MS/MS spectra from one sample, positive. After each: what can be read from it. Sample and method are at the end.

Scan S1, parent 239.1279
strong (>30%): 85.029 [C4H5O2+] 95.086 [C7H11+] 107.086 [C8H11+] 125.096 [C8H13O+] 137.096 [C9H13O+] 139.075 [C8H11O2+] 161.096 179.107 [C11H15O2+ (C2H4O2 lost)] 221.117 [C13H17O3+ (H2O lost)] 239.127 [C13H19O4+ (precursor)]
-> Ion C13H19O4+, likely [M+H]+ of C13H18O4; structure open. (p = 0.96). Observed at 367 s.

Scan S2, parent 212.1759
strong (>30%): 152.143 [C10H18N+ (CH4N2O lost)] 170.154 [C10H20NO+ (CH2N2 lost)] 212.176 [C11H22N3O+ (precursor)]
medium (5-30%): 148.076
weak (<5%): 109.101 110.096 138.091 150.063 152.107 180.102
-> Ion C11H22N3O+, likely [M+H]+ of C11H21N3O; structure open. (p = 0.81). Observed at 343 s.

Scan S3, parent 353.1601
strong (>30%): 119.086 [C9H11+] 173.096 [C12H13O+] 215.107 [C14H15O2+] 229.122 [C15H17O2+] 243.138 [C16H19O2+] 271.133 [C17H19O3+ (CH6O4 lost)] 289.144 [C17H21O4+ (CH2O2 + H2O lost)] 317.139 [C18H21O5+ (2 H2O lost)] 335.150 [C18H23O6+ (H2O lost)] 353.159 [C18H25O7+ (precursor)]
-> Ion C18H25O7+, likely [M+H]+ of C18H24O7; structure open. (p = 0.90). Observed at 316 s.

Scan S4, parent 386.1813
strong (>30%): 259.133 [C16H19O3+] 287.128 [C17H19O4+ (CH9NO4 lost)] 291.123 [C16H19O5+ (C2H9NO3 lost)] 305.139 [C17H21O5+ (CH7NO3 lost)] 323.149 [C17H23O6+ (CH5NO2 lost)] 333.133 [C18H21O6+ (2 H2O + NH3 lost)] 333.170 351.144 [C18H23O7+ (H2O + NH3 lost)] 369.154 [C18H25O8+ (NH3 lost)]
medium (5-30%): 245.118 [C15H17O3+]
-> Ion C18H28NO8+, likely [M+NH4]+ of C18H24O8; structure open. (p = 0.96). Observed at 315 s.

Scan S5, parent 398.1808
strong (>30%): 155.070 [C8H11O3+] 187.097 [C9H15O4+] 299.128 [C18H19O4+ (CH9NO4 lost)] 317.139 [C18H21O5+ (CH7NO3 lost)] 335.149 [C18H23O6+ (CH5NO2 lost)] 345.133 [C19H21O6+ (2 H2O + NH3 lost)] 345.171 363.144 [C19H23O7+ (H2O + NH3 lost)] 363.182 381.152
-> Ion C19H28NO8+, likely [M+NH4]+ of C19H24O8; structure open. (p = 0.98). Observed at 339 s.

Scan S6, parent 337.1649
strong (>30%): 119.086 [C9H11+] 145.101 157.101 [C12H13+] 159.117 [C12H15+] 231.138 [C15H19O2+] 255.138 [C17H19O2+ (CH6O4 lost)] 273.149 [C17H21O3+ (CH2O2 + H2O lost)] 301.143 [C18H21O4+ (2 H2O lost)] 319.155 [C18H23O5+ (H2O lost)] 337.166 [C18H25O6+ (precursor)]
-> Ion formula C18H25O6+; adduct and structure open. (p = 1.00). Observed at 354 s.

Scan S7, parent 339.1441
strong (>30%): 173.096 [C12H13O+] 215.107 [C14H15O2+] 229.123 [C15H17O2+] 233.117 [C14H17O3+] 257.117 [C16H17O3+ (CH6O4 lost)] 261.112 [C15H17O4+ (C2H6O3 lost)] 275.128 [C16H19O4+ (CH2O2 + H2O lost)] 303.123 [C17H19O5+ (2 H2O lost)] 303.160 321.134 [C17H21O6+ (H2O lost)]
-> Ion C17H23O7+, likely [M+H]+ of C17H22O7; structure open. (p = 0.93). Observed at 305 s.

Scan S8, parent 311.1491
strong (>30%): 105.070 [C8H9+] 145.101 159.117 [C12H15+] 173.096 [C12H13O+] 187.112 [C13H15O+] 209.117 [C12H17O3+] 233.117 [C14H17O3+ (C2H6O3 lost)] 247.133 [C15H19O3+ (CH2O2 + H2O lost)] 275.128 [C16H19O4+ (2 H2O lost)] 293.138 [C16H21O5+ (H2O lost)]
-> Ion C16H23O6+, likely [M+H]+ of C16H22O6; structure open. (p = 0.95). Observed at 347 s.

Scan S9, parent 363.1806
strong (>30%): 119.086 [C9H11+] 157.101 [C12H13+] 171.117 [C13H15+] 257.153 [C17H21O2+] 271.133 [C17H19O3+ (C3H8O3 lost)] 299.165 [C19H23O3+ (CH2O2 + H2O lost)] 327.160 [C20H23O4+ (2 H2O lost)] 345.134 345.170 [C20H25O5+ (H2O lost)] 363.186
-> Ion formula C20H27O6+; adduct and structure open. (p = 1.00). Observed at 344 s.

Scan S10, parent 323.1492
strong (>30%): 119.086 [C9H11+] 157.101 [C12H13+] 159.117 [C12H15+] 203.106 [C13H15O2+] 217.123 [C14H17O2+] 245.118 [C15H17O3+ (C2H6O3 lost)] 259.133 [C16H19O3+ (CH2O2 + H2O lost)] 287.164 305.139 [C17H21O5+ (H2O lost)] 323.148 [C17H23O6+ (precursor)]
-> Ion C17H23O6+, likely [M+H]+ of C17H22O6; structure open. (p = 0.90). Observed at 367 s.

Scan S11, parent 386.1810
strong (>30%): 245.117 [C15H17O3+] 259.132 [C16H19O3+] 273.112 [C16H17O4+] 291.123 [C16H19O5+ (C2H9NO3 lost)] 305.138 [C17H21O5+ (CH7NO3 lost)] 323.148 [C17H23O6+ (CH5NO2 lost)] 333.132 [C18H21O6+ (2 H2O + NH3 lost)] 333.169 351.143 [C18H23O7+ (H2O + NH3 lost)] 369.153
-> Ion C18H28NO8+, likely [M+NH4]+ of C18H24O8; structure open. (p = 0.94). Observed at 340 s.

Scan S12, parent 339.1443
strong (>30%): 109.065 [C7H9O+] 173.096 [C12H13O+] 187.112 [C13H15O+] 215.107 [C14H15O2+] 229.123 [C15H17O2+] 233.117 [C14H17O3+] 257.118 [C16H17O3+ (CH6O4 lost)] 261.113 [C15H17O4+ (C2H6O3 lost)] 275.128 [C16H19O4+ (CH2O2 + H2O lost)] 321.135 [C17H21O6+ (H2O lost)]
-> Ion C17H23O7+, likely [M+H]+ of C17H22O7; structure open. (p = 0.94). Observed at 316 s.

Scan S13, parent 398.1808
strong (>30%): 187.133 [C10H19O3+] 299.165 317.138 [C18H21O5+ (CH7NO3 lost)] 317.176 335.149 [C18H23O6+ (CH5NO2 lost)] 345.136 345.167 363.144 [C19H23O7+ (H2O + NH3 lost)] 363.181 381.152
-> Ion C19H28NO8+, likely [M+NH4]+ of C19H24O8; structure open. (p = 0.95). Observed at 346 s.

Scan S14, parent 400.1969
strong (>30%): 273.149 [C17H21O3+] 287.128 [C17H19O4+] 301.144 [C18H21O4+ (CH9NO4 lost)] 305.138 [C17H21O5+ (C2H9NO3 lost)] 319.154 [C18H23O5+ (CH7NO3 lost)] 337.165 [C18H25O6+ (CH5NO2 lost)] 347.149 [C19H23O6+ (2 H2O + NH3 lost)] 365.160 [C19H25O7+ (H2O + NH3 lost)] 383.175
medium (5-30%): 333.134 [C18H21O6+ (CH9NO2 lost)]
-> Ion C19H30NO8+, likely [M+NH4]+ of C19H26O8; structure open. (p = 0.94). Observed at 339 s.

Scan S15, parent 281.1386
strong (>30%): 119.086 [C9H11+] 161.096 175.112 [C12H15O+] 203.107 [C13H15O2+ (C2H6O3 lost)] 217.123 [C14H17O2+ (CH2O2 + H2O lost)] 221.117 [C13H17O3+ (C2H4O2 lost)] 235.132 [C14H19O3+ (CH2O2 lost)] 263.128 [C15H19O4+ (H2O lost)] 263.164 281.139 [C15H21O5+ (precursor)]
-> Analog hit: artemisinin | CC1CCC2C(C)C(=O)OC3OC4(C)CCC1C32OO4 | [M+H-H2O]+ | delta +15.9949 | +O. That gives C15H21O5+. Treat the relationship as a lead only. Observed at 347 s.

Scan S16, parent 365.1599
strong (>30%): 157.101 [C12H13+] 171.117 [C13H15+] 213.128 [C15H17O+] 241.123 [C16H17O2+] 283.133 [C18H19O3+ (CH6O4 lost)] 301.144 [C18H21O4+ (CH2O2 + H2O lost)] 319.155 [C18H23O5+ (CH2O2 lost)] 329.138 [C19H21O5+ (2 H2O lost)] 347.150 [C19H23O6+ (H2O lost)] 365.161 [C19H25O7+ (precursor)]
-> Ion formula C19H25O7+; adduct and structure open. (p = 1.00). Observed at 338 s.

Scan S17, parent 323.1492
strong (>30%): 157.101 [C12H13+] 171.117 [C13H15+] 199.112 [C14H15O+] 217.123 [C14H17O2+] 259.133 [C16H19O3+ (CH2O2 + H2O lost)] 277.144 [C16H21O4+ (CH2O2 lost)] 287.128 [C17H19O4+ (2 H2O lost)] 305.139 [C17H21O5+ (H2O lost)] 305.175 323.150 [C17H23O6+ (precursor)]
-> Ion formula C17H23O6+; adduct and structure open. (p = 1.00). Observed at 349 s.

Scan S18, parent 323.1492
strong (>30%): 157.101 [C12H13+] 159.117 [C12H15+] 171.117 [C13H15+] 199.112 [C14H15O+] 217.122 [C14H17O2+] 259.133 [C16H19O3+ (CH2O2 + H2O lost)] 277.144 [C16H21O4+ (CH2O2 lost)] 287.128 [C17H19O4+ (2 H2O lost)] 305.139 [C17H21O5+ (H2O lost)] 323.150 [C17H23O6+ (precursor)]
-> Ion formula C17H23O6+; adduct and structure open. (p = 1.00). Observed at 343 s.

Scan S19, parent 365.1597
strong (>30%): 107.086 [C8H11+] 135.080 145.101 157.101 [C12H13+] 171.117 [C13H15+] 241.122 [C16H17O2+] 255.138 [C17H19O2+] 301.144 [C18H21O4+ (CH2O2 + H2O lost)] 347.149 [C19H23O6+ (H2O lost)] 365.160 [C19H25O7+ (precursor)]
-> Ion formula C19H25O7+; adduct and structure open. (p = 1.00). Observed at 356 s.

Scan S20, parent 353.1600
strong (>30%): 119.086 [C9H11+] 159.117 [C12H15+] 173.096 [C12H13O+] 187.112 [C13H15O+] 215.107 [C14H15O2+] 229.122 [C15H17O2+] 275.128 [C16H19O4+ (C2H6O3 lost)] 289.144 [C17H21O4+ (CH2O2 + H2O lost)] 317.139 [C18H21O5+ (2 H2O lost)] 335.149 [C18H23O6+ (H2O lost)]
-> Ion C18H25O7+, likely [M+H]+ of C18H24O7; structure open. (p = 0.95). Observed at 336 s.

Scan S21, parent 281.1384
strong (>30%): 119.086 [C9H11+] 121.065 [C8H9O+] 133.101 161.096 175.112 [C12H15O+] 203.107 [C13H15O2+ (C2H6O3 lost)] 217.123 [C14H17O2+ (CH2O2 + H2O lost)] 235.132 [C14H19O3+ (CH2O2 lost)] 263.128 [C15H19O4+ (H2O lost)] 281.139 [C15H21O5+ (precursor)]
-> Ion C15H21O5+, likely [M+H]+ of C15H20O5; structure open. (p = 0.93). Observed at 365 s.

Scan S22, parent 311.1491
strong (>30%): 145.101 173.096 [C12H13O+] 187.112 [C13H15O+] 205.123 [C13H17O2+] 215.107 [C14H15O2+ (C2H8O4 lost)] 229.122 [C15H17O2+ (CH6O4 lost)] 233.117 [C14H17O3+ (C2H6O3 lost)] 247.134 275.128 [C16H19O4+ (2 H2O lost)] 293.139 [C16H21O5+ (H2O lost)]
-> Ion C16H23O6+, likely [M+H]+ of C16H22O6; structure open. (p = 0.94). Observed at 318 s.

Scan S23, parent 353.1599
strong (>30%): 119.086 [C9H11+] 145.101 187.112 [C13H15O+] 229.122 [C15H17O2+] 243.138 [C16H19O2+] 271.133 [C17H19O3+ (CH6O4 lost)] 275.128 [C16H19O4+ (C2H6O3 lost)] 289.144 [C17H21O4+ (CH2O2 + H2O lost)] 317.139 [C18H21O5+ (2 H2O lost)] 335.150 [C18H23O6+ (H2O lost)]
-> Ion C18H25O7+, likely [M+H]+ of C18H24O7; structure open. (p = 0.86). Observed at 351 s.

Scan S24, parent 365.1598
strong (>30%): 109.065 [C7H9O+] 145.101 171.117 [C13H15+] 199.112 [C14H15O+] 241.122 [C16H17O2+] 301.145 [C18H21O4+ (CH2O2 + H2O lost)] 319.154 [C18H23O5+ (CH2O2 lost)] 347.149 [C19H23O6+ (H2O lost)] 347.186 365.160 [C19H25O7+ (precursor)]
-> Ion C19H25O7+, likely [M+H]+ of C19H24O7; structure open. (p = 0.92). Observed at 368 s.

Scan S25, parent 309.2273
strong (>30%): 117.091 [C6H13O2+]
medium (5-30%): 157.101 [C12H13+] 175.133 [C9H19O3+] 203.107 217.123 231.101 245.117 263.128 291.124 291.160
-> Ion C15H33O6+, likely [M+H]+ of C15H32O6; structure open. (p = 0.98). Observed at 328 s.

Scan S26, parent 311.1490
strong (>30%): 119.086 [C9H11+] 159.117 [C12H15+] 173.096 [C12H13O+] 187.112 [C13H15O+] 205.122 [C13H17O2+] 209.117 [C12H17O3+] 233.117 [C14H17O3+ (C2H6O3 lost)] 247.133 [C15H19O3+ (CH2O2 + H2O lost)] 275.128 [C16H19O4+ (2 H2O lost)] 293.139 [C16H21O5+ (H2O lost)]
-> Ion C16H23O6+, likely [M+H]+ of C16H22O6; structure open. (p = 0.94). Observed at 360 s.

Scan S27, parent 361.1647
strong (>30%): 95.049 [C6H7O+] 105.070 [C8H9+] 119.086 [C9H11+] 147.080 [C10H11O+] 157.101 [C12H13+] 269.153 [C18H21O2+ (C2H4O4 lost)] 297.149 [C19H21O3+ (CH2O2 + H2O lost)] 315.159 [C19H23O4+ (CH2O2 lost)] 343.155 [C20H23O5+ (H2O lost)] 361.166 [C20H25O6+ (precursor)]
-> Ion formula C20H25O6+; adduct and structure open. (p = 1.00). Observed at 368 s.

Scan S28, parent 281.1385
strong (>30%): 133.101 161.096 175.112 [C12H15O+] 179.070 [C10H11O3+] 203.107 [C13H15O2+ (C2H6O3 lost)] 217.122 [C14H17O2+ (CH2O2 + H2O lost)] 221.116 [C13H17O3+ (C2H4O2 lost)] 235.133 [C14H19O3+ (CH2O2 lost)] 263.128 [C15H19O4+ (H2O lost)] 281.139 [C15H21O5+ (precursor)]
-> Ion C15H21O5+, likely [M+H]+ of C15H20O5; structure open. (p = 0.92). Observed at 341 s.

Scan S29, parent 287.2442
strong (>30%): 128.082 [C5H10N3O+]
medium (5-30%): 128.143 [C8H18N+] 160.170 [C9H22NO+] 196.170 [C12H22NO+ (C2H9N3O lost)] 228.196 [C13H26NO2+ (CH5N3 lost)] 238.192 [C13H24N3O+ (CH7NO lost)] 287.244 [C14H31N4O2+ (precursor)]
weak (<5%): 86.060 [C4H8NO+]
-> Ion C14H31N4O2+, likely [M+H]+ of C14H30N4O2; structure open. (p = 0.95). Observed at 366 s.

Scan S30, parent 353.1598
strong (>30%): 119.086 [C9H11+] 145.101 159.117 [C12H15+] 229.122 [C15H17O2+] 271.133 [C17H19O3+ (CH6O4 lost)] 275.128 [C16H19O4+ (C2H6O3 lost)] 289.144 [C17H21O4+ (CH2O2 + H2O lost)] 317.138 [C18H21O5+ (2 H2O lost)] 335.149 [C18H23O6+ (H2O lost)] 353.159 [C18H25O7+ (precursor)]
-> Ion C18H25O7+, likely [M+H]+ of C18H24O7; structure open. (p = 0.85). Observed at 359 s.

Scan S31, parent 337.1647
strong (>30%): 145.101 157.101 [C12H13+] 171.117 [C13H15+] 213.127 [C15H17O+] 231.138 [C15H19O2+] 259.133 [C16H19O3+ (C2H6O3 lost)] 273.149 [C17H21O3+ (CH2O2 + H2O lost)] 301.144 [C18H21O4+ (2 H2O lost)] 319.155 [C18H23O5+ (H2O lost)] 337.165 [C18H25O6+ (precursor)]
-> Ion formula C18H25O6+; adduct and structure open. (p = 1.00). Observed at 360 s.

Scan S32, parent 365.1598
strong (>30%): 119.086 [C9H11+] 157.101 [C12H13+] 171.117 [C13H15+] 255.138 [C17H19O2+] 301.144 [C18H21O4+ (CH2O2 + H2O lost)] 319.154 [C18H23O5+ (CH2O2 lost)] 329.138 [C19H21O5+ (2 H2O lost)] 329.175 347.149 [C19H23O6+ (H2O lost)] 365.161 [C19H25O7+ (precursor)]
-> Ion formula C19H25O7+; adduct and structure open. (p = 1.00). Observed at 350 s.

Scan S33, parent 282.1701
strong (>30%): 183.117 [C14H15+ (CH9NO4 lost)] 229.122 [C15H17O2+ (2 H2O + NH3 lost)] 247.133 [C15H19O3+ (H2O + NH3 lost)] 265.144 [C15H21O4+ (NH3 lost)]
medium (5-30%): 159.117 [C12H15+] 168.093 173.132 [C13H17+] 201.127 [C14H17O+ (CH7NO3 lost)] 211.112 [C15H15O+ (H9NO3 lost)] 282.171 [C15H24NO4+ (precursor)]
-> Ion C15H24NO4+, likely [M+NH4]+ of C15H20O4; structure open. Likely class: Prenol lipids. (p = 0.99). Observed at 364 s.

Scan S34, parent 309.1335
strong (>30%): 117.091 [C6H13O2+] 159.117 [C12H15+] 175.112 [C12H15O+] 203.107 [C13H15O2+] 245.118 [C15H17O3+ (CH2O2 + H2O lost)] 245.154 263.128 [C15H19O4+ (CH2O2 lost)] 291.125 291.160 309.135 [C16H21O6+ (precursor)]
-> Ion C16H21O6+, likely [M+H]+ of C16H20O6; structure open. (p = 0.91). Observed at 331 s.

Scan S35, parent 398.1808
strong (>30%): 95.049 [C6H7O+] 271.133 [C17H19O3+] 303.122 [C17H19O5+ (C2H9NO3 lost)] 317.138 [C18H21O5+ (CH7NO3 lost)] 335.149 [C18H23O6+ (CH5NO2 lost)] 345.132 [C19H21O6+ (2 H2O + NH3 lost)] 345.171 363.144 [C19H23O7+ (H2O + NH3 lost)] 363.181 381.153
-> Ion C19H28NO8+, likely [M+NH4]+ of C19H24O8; structure open. (p = 0.94). Observed at 319 s.

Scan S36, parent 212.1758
strong (>30%): 152.143 [C10H18N+ (CH4N2O lost)] 170.154 [C10H20NO+ (CH2N2 lost)] 212.176 [C11H22N3O+ (precursor)]
weak (<5%): 110.096
-> Ion C11H22N3O+, likely [M+H]+ of C11H21N3O; structure open. (p = 0.82). Observed at 337 s.

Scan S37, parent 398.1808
strong (>30%): 173.096 [C12H13O+] 299.128 [C18H19O4+ (CH9NO4 lost)] 303.123 [C17H19O5+ (C2H9NO3 lost)] 317.139 [C18H21O5+ (CH7NO3 lost)] 335.149 [C18H23O6+ (CH5NO2 lost)] 345.134 [C19H21O6+ (2 H2O + NH3 lost)] 345.169 363.144 [C19H23O7+ (H2O + NH3 lost)] 363.181 381.152
-> Ion C19H28NO8+, likely [M+NH4]+ of C19H24O8; structure open. (p = 0.99). Observed at 332 s.

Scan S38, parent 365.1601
strong (>30%): 119.086 [C9H11+] 135.081 157.101 [C12H13+] 241.122 [C16H17O2+] 255.138 [C17H19O2+] 283.133 [C18H19O3+ (CH6O4 lost)] 301.144 [C18H21O4+ (CH2O2 + H2O lost)] 329.139 [C19H21O5+ (2 H2O lost)] 347.150 [C19H23O6+ (H2O lost)] 365.159 [C19H25O7+ (precursor)]
-> Ion formula C19H25O7+; adduct and structure open. (p = 1.00). Observed at 344 s.

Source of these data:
Source given for the study: environmental samples
Instrument: Q Exactive
Sample: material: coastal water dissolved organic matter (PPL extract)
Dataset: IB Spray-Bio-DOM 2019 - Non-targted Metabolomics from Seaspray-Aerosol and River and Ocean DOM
